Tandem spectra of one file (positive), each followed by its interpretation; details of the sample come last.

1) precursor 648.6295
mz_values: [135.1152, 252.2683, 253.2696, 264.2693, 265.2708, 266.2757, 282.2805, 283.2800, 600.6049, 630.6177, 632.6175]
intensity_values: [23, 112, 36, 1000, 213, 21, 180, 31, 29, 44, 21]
assignment: [null, "C17H34N+", null, "C18H34N+", null, null, "C18H36NO+", null, null, "C42H80NO2+", null]
Interpretation: Cer 18:1;O2/24:1, C42H81NO3, [M+H]+; ceramide by its class-specific fragments. Double-bond positions are not determined. RT 10.6 min.

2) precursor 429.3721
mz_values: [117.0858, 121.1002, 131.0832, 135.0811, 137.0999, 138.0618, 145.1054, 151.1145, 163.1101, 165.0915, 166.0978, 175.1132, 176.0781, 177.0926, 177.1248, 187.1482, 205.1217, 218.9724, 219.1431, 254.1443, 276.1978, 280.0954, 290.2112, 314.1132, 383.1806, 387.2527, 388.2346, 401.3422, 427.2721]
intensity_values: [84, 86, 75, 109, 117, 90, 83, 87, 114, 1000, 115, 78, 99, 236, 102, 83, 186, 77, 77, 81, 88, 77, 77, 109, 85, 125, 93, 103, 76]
assignment: [null, "C9H13+", null, "C9H11O+", null, null, null, null, "C11H15O+", "C10H13O2+", null, null, null, null, null, "C14H19+", "C13H17O2+", null, null, null, null, null, null, null, null, null, null, "C27H45O2+", null]
Interpretation: Composition C29H49O2+; not identified further. Estimated probability 0.97. RT 11.5 min.

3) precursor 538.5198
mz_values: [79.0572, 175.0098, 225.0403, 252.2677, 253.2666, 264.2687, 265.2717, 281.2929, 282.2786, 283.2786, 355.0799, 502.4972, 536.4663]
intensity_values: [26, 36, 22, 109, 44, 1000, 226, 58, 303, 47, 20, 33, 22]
assignment: [null, null, null, "C17H34N+", null, "C18H34N+", null, null, "C18H36NO+", null, null, null, null]
Interpretation: Cer 18:1;O2/16:0, C34H67NO3, [M+H]+; ceramide by its class-specific fragments. RT 10.5 min.

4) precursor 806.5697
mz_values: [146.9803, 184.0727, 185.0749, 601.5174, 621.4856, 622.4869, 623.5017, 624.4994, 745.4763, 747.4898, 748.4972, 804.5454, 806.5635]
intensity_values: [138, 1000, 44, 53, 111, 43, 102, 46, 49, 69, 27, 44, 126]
assignment: [null, null, null, "C39H69O4+", null, null, null, null, null, "C43H72O8P+", null, null, "C46H81NO8P+ precursor"]
Interpretation: C46H81NO8P+; most likely C46H80NO8P as [M+H]+. No structure assigned. Estimated probability 0.94. RT 10.1 min.

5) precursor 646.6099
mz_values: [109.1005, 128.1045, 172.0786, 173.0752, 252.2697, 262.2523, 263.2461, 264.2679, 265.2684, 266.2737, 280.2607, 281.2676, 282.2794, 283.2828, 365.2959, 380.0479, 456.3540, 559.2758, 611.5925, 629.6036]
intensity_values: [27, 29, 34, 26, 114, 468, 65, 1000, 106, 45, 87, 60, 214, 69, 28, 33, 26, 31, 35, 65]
assignment: [null, null, null, null, "C17H34N+", "C18H32N+", null, "C18H34N+", null, null, "C18H34NO+", null, "C18H36NO+", null, null, null, null, null, null, null]
Interpretation: Fragments are those of a ceramide. Mass fits Cer 42:3;O2, C42H79NO3, as [M+H]+. RT 12.0 min.

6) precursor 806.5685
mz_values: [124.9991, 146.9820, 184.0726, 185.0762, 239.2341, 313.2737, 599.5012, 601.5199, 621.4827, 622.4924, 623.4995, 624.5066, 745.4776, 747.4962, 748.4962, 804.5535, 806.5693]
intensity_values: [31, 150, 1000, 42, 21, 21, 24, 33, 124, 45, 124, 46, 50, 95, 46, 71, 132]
assignment: [null, null, null, null, null, null, null, null, null, null, null, null, null, "C43H72O8P+", null, null, "C46H81NO8P+ precursor"]
Interpretation: C46H81NO8P+; most likely C46H80NO8P as [M+H]+. No structure assigned. Estimated probability 0.93. RT 10.1 min.

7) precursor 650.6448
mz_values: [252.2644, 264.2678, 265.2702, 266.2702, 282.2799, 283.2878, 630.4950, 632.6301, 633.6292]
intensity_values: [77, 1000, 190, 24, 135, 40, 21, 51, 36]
assignment: [null, "C18H34N+", null, null, "C18H36NO+", null, null, "C42H82NO2+", null]
Interpretation: [M+H]+ of Cer 18:1;O2/24:0, C42H83NO3 (rule-based lipid annotation). RT 9.9 min.

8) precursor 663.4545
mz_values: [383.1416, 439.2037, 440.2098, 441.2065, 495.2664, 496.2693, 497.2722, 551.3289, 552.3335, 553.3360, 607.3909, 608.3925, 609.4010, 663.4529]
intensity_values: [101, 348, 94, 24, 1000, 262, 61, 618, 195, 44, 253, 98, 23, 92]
assignment: ["C22H24O4P+", "C26H32O4P+", null, null, "C30H40O4P+", null, null, "C34H48O4P+", null, null, "C38H56O4P+", null, "C38H58O4P+", "C42H64O4P+ precursor"]
Interpretation: [M+H]+ of Tris(2,4-di-tert-butylphenyl)phosphate (C42H63O4P); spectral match. CC(C)(C)c1ccc(OP(=O)(Oc2ccc(C(C)(C)C)cc2C(C)(C)C)Oc2ccc(C(C)(C)C)cc2C(C)(C)C)c(C(C)(C)C)c1. RT 10.7 min.

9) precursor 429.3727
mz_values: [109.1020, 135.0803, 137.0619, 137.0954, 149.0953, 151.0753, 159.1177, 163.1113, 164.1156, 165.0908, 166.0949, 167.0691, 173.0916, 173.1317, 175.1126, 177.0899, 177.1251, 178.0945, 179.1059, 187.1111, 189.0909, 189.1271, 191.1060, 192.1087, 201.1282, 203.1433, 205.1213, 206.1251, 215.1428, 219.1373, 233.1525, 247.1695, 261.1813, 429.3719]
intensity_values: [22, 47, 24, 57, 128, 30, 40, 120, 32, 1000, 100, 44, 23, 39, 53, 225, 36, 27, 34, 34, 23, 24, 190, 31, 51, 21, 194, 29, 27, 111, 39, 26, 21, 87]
assignment: [null, "C9H11O+", null, "C9H13O+", "C10H13O+", null, null, "C11H15O+", null, "C10H13O2+", null, null, null, null, "C12H15O+", "C11H13O2+", null, null, null, null, null, null, "C12H15O2+", null, "C14H17O+", null, "C13H17O2+", null, null, "C14H19O2+", null, null, null, "C29H49O2+ precursor"]
Interpretation: Composition C29H49O2+; not identified further. Estimated probability 0.99. RT 9.9 min.
Candidates, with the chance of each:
Cc1c(C)c2c(c(C)c1O)C=CC(C)(CCCC(C)CCCC(C)CCCC(C)C)O2 as [M+H]+, p=0.12
Tocopherylquinone, CC1=C(C)C(=O)C(CCC(C)(O)CCCC(C)CCCC(C)CCCC(C)C)=C(C)C1=O as [M+H-H2O]+, p=0.09
Cc1c(C)c2c(c(C)c1O)CCC(C)(CCCC(C)CCCC(C)CCCC(C)(C)O)O2 as [M+H-H2O]+, p=0.04
13-hydroxy-alpha-tocopherol, Cc1c(C)c2c(c(C)c1O)CCC(C)(CCCC(C)CCCC(C)CCCC(C)CO)O2 as [M+H-H2O]+, p=0.03
not listed, p=0.72

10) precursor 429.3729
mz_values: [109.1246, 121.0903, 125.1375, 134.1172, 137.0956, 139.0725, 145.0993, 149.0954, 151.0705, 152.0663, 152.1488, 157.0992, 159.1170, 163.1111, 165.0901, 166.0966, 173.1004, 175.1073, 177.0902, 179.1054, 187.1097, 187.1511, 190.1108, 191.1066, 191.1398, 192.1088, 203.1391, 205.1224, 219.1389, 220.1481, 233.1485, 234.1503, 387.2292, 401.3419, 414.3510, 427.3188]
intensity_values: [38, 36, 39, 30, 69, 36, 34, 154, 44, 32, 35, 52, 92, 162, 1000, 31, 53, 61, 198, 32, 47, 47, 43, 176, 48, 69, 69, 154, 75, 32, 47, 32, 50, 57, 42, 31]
assignment: [null, null, null, null, "C9H13O+", null, null, "C10H13O+", null, null, null, "C12H13+", "C12H15+", "C11H15O+", "C10H13O2+", null, null, null, "C11H13O2+", null, "C13H15O+", null, null, "C12H15O2+", null, null, null, "C13H17O2+", "C14H19O2+", null, null, null, null, "C27H45O2+", null, null]
Interpretation: Composition C29H49O2+; not identified further. Likely class: Prenol lipids. Estimated probability 0.98. RT 10.4 min.
Candidates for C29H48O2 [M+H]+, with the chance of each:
Cc1c(C)c2c(c(C)c1O)CCC(C)(C=CCC(C)CCCC(C)CCCC(C)C)O2, p=0.26
not listed, p=0.74

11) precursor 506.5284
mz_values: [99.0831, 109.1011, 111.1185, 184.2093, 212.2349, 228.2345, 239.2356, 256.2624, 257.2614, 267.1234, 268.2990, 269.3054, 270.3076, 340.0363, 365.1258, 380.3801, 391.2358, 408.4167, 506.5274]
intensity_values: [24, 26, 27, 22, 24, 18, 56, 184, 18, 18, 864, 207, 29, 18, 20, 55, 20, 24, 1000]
assignment: [null, null, null, null, null, null, "C16H31O+", "C16H34NO+", null, null, "C18H38N+", null, null, null, null, null, null, null, "C34H68NO+ precursor"]
Interpretation: C34H68NO+; most likely C34H67NO as [M+H]+. No structure assigned. Likely class: Fatty Acyls. Estimated probability 0.95. RT 11.9 min.
Candidates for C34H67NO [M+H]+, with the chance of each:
N-[(Z)-octadec-9-enyl]hexadecanamide, CCCCCCCCC=CCCCCCCCCNC(=O)CCCCCCCCCCCCCCC, p=0.51
not listed, p=0.49

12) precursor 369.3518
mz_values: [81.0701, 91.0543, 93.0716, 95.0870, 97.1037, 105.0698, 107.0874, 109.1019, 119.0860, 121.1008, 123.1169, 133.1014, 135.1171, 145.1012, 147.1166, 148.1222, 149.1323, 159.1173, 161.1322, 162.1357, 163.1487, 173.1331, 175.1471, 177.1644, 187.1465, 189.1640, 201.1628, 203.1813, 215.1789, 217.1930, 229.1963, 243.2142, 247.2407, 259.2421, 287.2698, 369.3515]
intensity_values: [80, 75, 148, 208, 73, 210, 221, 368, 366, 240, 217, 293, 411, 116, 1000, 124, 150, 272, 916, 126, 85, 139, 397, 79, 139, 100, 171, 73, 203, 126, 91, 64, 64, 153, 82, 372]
assignment: ["C6H9+", "C7H7+", null, null, null, "C8H9+", null, "C8H13+", "C9H11+", "C9H13+", "C9H15+", "C10H13+", "C10H15+", "C11H13+", "C11H15+", null, "C11H17+", "C12H15+", "C12H17+", null, "C12H19+", "C13H17+", "C13H19+", "C13H21+", "C14H19+", "C14H21+", "C15H21+", null, "C16H23+", "C16H25+", "C17H25+", null, "C18H31+", "C19H31+", "C21H35+", "C27H45+ precursor"]
Interpretation: Composition C27H45+; not identified further. Estimated probability 1.00. RT 10.3 min.

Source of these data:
Sample origin: Mus musculus
Mass spectrometer: impact
Health: colorectal cancer
Material: caecum tissue
Method: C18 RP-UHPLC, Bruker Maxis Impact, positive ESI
Extract: methanol-water (1:1)
Study: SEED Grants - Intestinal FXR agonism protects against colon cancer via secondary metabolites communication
Tags: SEED Grants, Mouse, GNPS, Metabolomics
